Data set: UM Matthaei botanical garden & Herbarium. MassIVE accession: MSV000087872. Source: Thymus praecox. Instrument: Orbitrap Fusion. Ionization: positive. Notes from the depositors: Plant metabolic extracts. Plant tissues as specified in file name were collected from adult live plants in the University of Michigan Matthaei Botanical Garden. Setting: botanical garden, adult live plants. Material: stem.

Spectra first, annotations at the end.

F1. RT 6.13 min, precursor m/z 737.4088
85.0288 / 12 <C4H5O2+>, 95.0860 / 5 <C7H11+>, 97.0288 / 4 <C5H5O2+>, 105.0186 / 11 <C3H5O4+>, 119.0858 / 4, 127.0388 / 11 <C6H7O3+>, 133.1009 / 5 <C10H13+>, 145.0495 / 5 <C6H9O4+>, 159.1168 / 5 <C12H15+>, 161.1324 / 4 <C12H17+>, 163.1481 / 7 <C12H19+>, 175.1476 / 8 <C13H19+>, 177.1634 / 12 <C13H21+>, 187.1477 / 27 <C14H19+>, 189.1634 / 35 <C14H21+>, 191.1790 / 13 <C14H23+>, 201.1635 / 53 <C15H21+>, 203.1792 / 39 <C15H23+>, 205.1584 / 100 <C14H21O+>, 207.1738 / 13 <C14H23O+>, 213.1628 / 6 <C16H21+>, 215.1790 / 7 <C16H23+>, 219.1740 / 18 <C15H23O+>, 223.1685 / 14 <C14H23O2+>, 231.0499 / 4, 247.1690 / 19 <C16H23O2+>, 389.3192 / 9 <C29H41+>, 391.3359 / 4 <C29H43+>, 407.3300 / 69 <C29H43O+>, 409.3464 / 22 <C29H45O+>, 425.3405 / 43 <C29H45O2+>, 427.3577 / 4, 435.3246 / 23 <C30H43O2+>, 453.3356 / 37 <C30H45O3+>, 471.3464 / 13 <C30H47O4+>, 489.3560 / 4 <C30H49O5+>
F2. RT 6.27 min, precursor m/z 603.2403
71.0346 / 3, 120.8772 / 2, 134.0750 / 2, 223.9729 / 3, 245.0625 / 11 <C8H14NaO7+>, 289.0525 / 40 <C9H14NaO9+>, 337.1768 / 22 <C20H26NaO3+>, 355.1861 / 5 <C20H28NaO4+>, 517.2414 / 5, 559.2508 / 38 <C28H40NaO10+ loss of CO2>, 603.2407 / 100 <C29H40NaO12+ precursor>
F3. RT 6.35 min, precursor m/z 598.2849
85.0288 / 3, 97.0286 / 3, 105.0184 / 3, 109.0286 / 3, 127.0389 / 7 <C6H7O3+>, 145.0494 / 4, 181.0862 / 3, 189.0907 / 3, 203.1058 / 3, 207.1013 / 5 <C12H15O3+>, 215.1060 / 4 <C14H15O2+>, 221.1169 / 11 <C13H17O3+>, 227.1061 / 4 <C15H15O2+>, 231.0492 / 2, 233.1166 / 13 <C14H17O3+>, 235.1323 / 2, 257.1526 / 6 <C17H21O2+>, 275.1627 / 4, 297.1846 / 24 <C20H25O2+>, 313.1785 / 2, 315.1949 / 100 <C20H27O3+>, 333.2056 / 46 <C20H29O4+>
F4. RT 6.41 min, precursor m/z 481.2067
70.0293 / 5, 95.0858 / 3, 97.0287 / 15 <C5H5O2+>, 105.0701 / 4, 107.0857 / 2, 119.0853 / 4 <C9H11+>, 121.1013 / 2, 125.0232 / 5 <C6H5O3+>, 131.0856 / 3, 133.1011 / 3, 140.0704 / 2, 143.0337 / 3, 143.0854 / 3, 147.1163 / 4, 157.1008 / 5 <C12H13+>, 159.1168 / 6 <C12H15+>, 161.0964 / 4 <C11H13O+>, 161.1322 / 2, 173.1322 / 8 <C13H17+>, 175.1114 / 10 <C12H15O+>, 175.1478 / 6 <C13H19+>, 177.1269 / 2, 189.1271 / 2, 189.1636 / 8 <C14H21+>, 199.1476 / 12 <C15H19+>, 217.1584 / 67 <C15H21O+>, 235.1688 / 100 <C15H23O2+>, 263.1637 / 15 <C16H23O3+>, 348.2519 / 2, 449.2137 / 6, 463.2275 / 4
F5. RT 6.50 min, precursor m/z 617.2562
170.9344 / 2, 186.8043 / 3, 221.1917 / 3, 316.1061 / 2, 369.2032 / 37 <C21H30NaO4+>, 531.2569 / 33 <C27H40NaO9+ loss of C3H2O3>, 573.2661 / 43 <C29H42NaO10+ loss of CO2>, 617.2557 / 100 <C30H42NaO12+ precursor>
F6. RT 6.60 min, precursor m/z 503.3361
93.0704 / 2, 95.0861 / 2, 99.0806 / 4, 105.0704 / 3, 127.1483 / 2, 131.0853 / 4, 143.0850 / 3, 147.0797 / 3, 147.1163 / 3, 149.0588 / 3, 163.1478 / 4 <C12H19+>, 173.1320 / 11 <C13H17+>, 175.1479 / 5 <C13H19+>, 177.1632 / 6 <C13H21+>, 187.1478 / 13 <C14H19+>, 201.1273 / 12 <C14H17O+>, 203.1428 / 9 <C14H19O+>, 205.1583 / 83 <C14H21O+>, 219.1376 / 92 <C14H19O2+>, 221.1542 / 2, 223.1688 / 64 <C14H23O2+>, 237.1485 / 6 <C14H21O3+>, 283.1830 / 3, 299.0594 / 4, 421.3087 / 6 <C29H41O2+ loss of CH6O4>, 439.3209 / 21 <C29H43O3+ loss of CH2O2 + H2O>, 441.3349 / 8 <C29H45O3+ loss of CH2O3>, 457.3302 / 100 <C29H45O4+ loss of CH2O2>, 485.3276 / 5 <C30H45O5+ loss of H2O>, 503.3305 / 15 <C30H47O6+ precursor>
F7. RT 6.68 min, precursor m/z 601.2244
50.0211 / 3, 66.0376 / 3, 342.8069 / 4, 353.1716 / 73 <C20H26NaO4+>, 454.1003 / 4, 515.2238 / 22 <C26H36NaO9+ loss of C3H2O3>, 557.2350 / 57 <C28H38NaO10+ loss of CO2>, 601.2241 / 100 <C29H38NaO12+ precursor>
F8. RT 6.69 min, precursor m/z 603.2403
227.0517 / 2 <C8H12NaO6+>, 271.0421 / 1, 355.1873 / 40 <C20H28NaO4+>, 517.2404 / 15 <C26H38NaO9+ loss of C3H2O3>, 559.2507 / 40 <C28H40NaO10+ loss of CO2>, 603.2403 / 100 <C29H40NaO12+ precursor>

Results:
F1 (737.4088): C39H61O13+; most likely C39H60O13 as [M+H]+. No structure assigned.
F2 (603.2403): C29H40NaO12+; most likely C29H40O12 as [M+Na]+. No structure assigned. Class: Prenol lipids.
F3 (598.2849): C29H44NO12+; most likely C29H40O12 as [M+NH4]+. No structure assigned. Class: Prenol lipids.
F4 (481.2067): Composition C24H33O10+; not identified further.
F5 (617.2562): Composition C30H42NaO12+; not identified further.
F6 (503.3361): Composition C30H47O6+; not identified further.
F7 (601.2244): C29H38NaO12+; most likely C29H38O12 as [M+Na]+. No structure assigned.
F8 (603.2403): C29H40NaO12+; most likely C29H40O12 as [M+Na]+. No structure assigned.
